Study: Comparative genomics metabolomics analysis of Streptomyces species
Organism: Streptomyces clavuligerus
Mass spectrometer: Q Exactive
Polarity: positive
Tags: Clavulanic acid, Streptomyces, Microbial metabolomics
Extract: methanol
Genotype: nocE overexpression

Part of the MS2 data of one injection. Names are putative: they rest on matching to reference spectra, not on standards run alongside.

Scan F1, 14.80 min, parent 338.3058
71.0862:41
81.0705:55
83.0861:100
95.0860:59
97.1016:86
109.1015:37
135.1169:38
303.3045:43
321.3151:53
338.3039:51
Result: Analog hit: FA 18:1 amide | [M+H]+ | delta +56.0262 | +C3H4O. (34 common, 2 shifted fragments) So [M+H]+ of C21H39NO2. The scaffold is a hypothesis.
Annotated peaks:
- 338.3039 = C21H40NO2+ precursor
- 135.1169 = C10H15+
- 109.1015 = C8H13+
- 97.1016 = C7H13+
- 95.0860 = C7H11+
- 83.0861 = C6H11+
- 81.0705 = C6H9+
- 71.0862 = C5H11+

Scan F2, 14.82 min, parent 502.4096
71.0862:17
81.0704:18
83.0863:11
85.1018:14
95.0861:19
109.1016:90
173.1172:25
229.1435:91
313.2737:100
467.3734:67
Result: Tentative composition C28H56NO6+.
Annotated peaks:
- 467.3734 = C28H51O5+
- 313.2737 = C19H37O3+
- 229.1435 = C12H21O4+
- 173.1172 = C9H17O3+
- 109.1016 = C8H13+
- 95.0861 = C7H11+
- 85.1018 = C6H13+
- 83.0863 = C6H11+
- 81.0704 = C6H9+
- 71.0862 = C5H11+

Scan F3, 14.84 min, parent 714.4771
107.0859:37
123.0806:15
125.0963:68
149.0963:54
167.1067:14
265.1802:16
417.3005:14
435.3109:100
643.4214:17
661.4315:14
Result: Ion C38H68NO11+, likely [M+NH4]+ of C38H64O11; structure open.
Annotated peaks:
- 661.4315 = C38H61O9+
- 643.4214 = C38H59O8+
- 435.3109 = C26H43O5+
- 417.3005 = C26H41O4+
- 265.1802 = C16H25O3+
- 167.1067 = C10H15O2+
- 149.0963 = C10H13O+
- 125.0963 = C8H13O+
- 123.0806 = C8H11O+
- 107.0859 = C8H11+

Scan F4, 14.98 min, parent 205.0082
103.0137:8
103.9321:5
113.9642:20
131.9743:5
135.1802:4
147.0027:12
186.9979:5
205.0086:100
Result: No confident match or formula.

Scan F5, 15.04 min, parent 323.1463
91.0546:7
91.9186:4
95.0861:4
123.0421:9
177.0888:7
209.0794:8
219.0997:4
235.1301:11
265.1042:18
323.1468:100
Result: Ion C15H24NaO6+, likely [M+Na]+ of C15H24O6; structure open.
Annotated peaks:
- 323.1468 = C15H24NaO6+ precursor
- 265.1042 = C12H18NaO5+
- 235.1301 = C12H20NaO3+
- 219.0997 = C11H16NaO3+
- 209.0794 = C9H14NaO4+
- 177.0888 = C9H14NaO2+
- 123.0421 = C5H8NaO2+
- 95.0861 = C7H11+
- 91.0546 = C7H7+

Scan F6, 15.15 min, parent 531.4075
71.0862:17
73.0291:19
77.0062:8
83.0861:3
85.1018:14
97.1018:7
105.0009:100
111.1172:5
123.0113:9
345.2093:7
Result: C30H58O5S, [M+H]+: CCCCCCCCCCCCOC(=O)CCSCCC(=O)OCCCCCCC(O)CCCCC or an isomer (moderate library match). Branching and double-bond position are not determined by this spectrum.
Annotated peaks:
- 345.2093 = C18H33O4S+
- 123.0113 = C3H7O3S+
- 111.1172 = C8H15+
- 105.0009 = C3H5O2S+
- 97.1018 = C7H13+
- 85.1018 = C6H13+
- 83.0861 = C6H11+
- 77.0062 = C2H5OS+
- 73.0291 = C3H5O2+
- 71.0862 = C5H11+

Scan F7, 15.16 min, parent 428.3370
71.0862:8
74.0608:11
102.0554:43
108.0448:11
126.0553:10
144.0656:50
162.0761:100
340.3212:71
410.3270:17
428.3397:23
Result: Ion formula C24H46NO5+; adduct and structure open.
Annotated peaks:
- 428.3397 = C24H46NO5+ precursor
- 410.3270 = C24H44NO4+
- 340.3212 = C21H42NO2+
- 162.0761 = C6H12NO4+
- 144.0656 = C6H10NO3+
- 126.0553 = C6H8NO2+
- 108.0448 = C6H6NO+
- 102.0554 = C4H8NO2+
- 74.0608 = C3H8NO+
- 71.0862 = C5H11+

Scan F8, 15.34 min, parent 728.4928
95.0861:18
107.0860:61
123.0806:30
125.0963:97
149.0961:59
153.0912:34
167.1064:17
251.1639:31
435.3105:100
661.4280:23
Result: Ion C39H70NO11+, likely [M+NH4]+ of C39H66O11; structure open.
Chance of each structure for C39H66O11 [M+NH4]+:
- O-Demethylabierixin, CC(=CC(C)C(=O)O)CCC(O)CC1CC(O)C(C)C2(O1)OC(C)(C1CCC(C)(C3OC(C4OC(O)(CO)C(C)CC4C)CC3C)O1)CC2C, p=0.07
- CC1CC(C)C(O)(CO)OC1C1CC(C)C(C2(C)CCC(C3(C)CC(C)C4(OC(CC5CCC(C)C(C(C)C(=O)O)O5)CC(O)C4C)O3)O2)O1 (in silico), p=0.04
- C=CCOC(=O)C(C)C(OC)C(C)C1OC2(CCC(C)(C3CCC(CC)(C4OC(C5OC(O)(CO)C(C)CC5C)CC4C)O3)O2)CC(O)C1C, p=0.03
- something else, p=0.86
Annotated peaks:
- 435.3105 = C26H43O5+
- 251.1639 = C15H23O3+
- 167.1064 = C10H15O2+
- 153.0912 = C9H13O2+
- 149.0961 = C10H13O+
- 125.0963 = C8H13O+
- 123.0806 = C8H11O+
- 107.0860 = C8H11+
- 95.0861 = C7H11+

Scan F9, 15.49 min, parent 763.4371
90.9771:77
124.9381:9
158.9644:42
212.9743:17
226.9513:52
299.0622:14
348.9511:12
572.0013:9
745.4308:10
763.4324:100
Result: Unknown.

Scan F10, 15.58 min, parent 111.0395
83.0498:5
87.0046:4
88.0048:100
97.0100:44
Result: No confident match or formula.

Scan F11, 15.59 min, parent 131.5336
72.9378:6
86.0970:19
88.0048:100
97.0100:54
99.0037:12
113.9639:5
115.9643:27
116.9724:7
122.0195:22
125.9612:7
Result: Unassigned.

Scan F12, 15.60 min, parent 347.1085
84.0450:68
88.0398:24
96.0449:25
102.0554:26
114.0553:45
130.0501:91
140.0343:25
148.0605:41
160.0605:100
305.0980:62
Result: Ion C13H19N2O9+, likely [M+H]+ of C13H18N2O9; structure open.
Annotated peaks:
- 305.0980 = C11H17N2O8+
- 160.0605 = C6H10NO4+
- 148.0605 = C5H10NO4+
- 140.0343 = C6H6NO3+
- 130.0501 = C5H8NO3+
- 114.0553 = C5H8NO2+
- 102.0554 = C4H8NO2+
- 96.0449 = C5H6NO+
- 88.0398 = C3H6NO2+
- 84.0450 = C4H6NO+
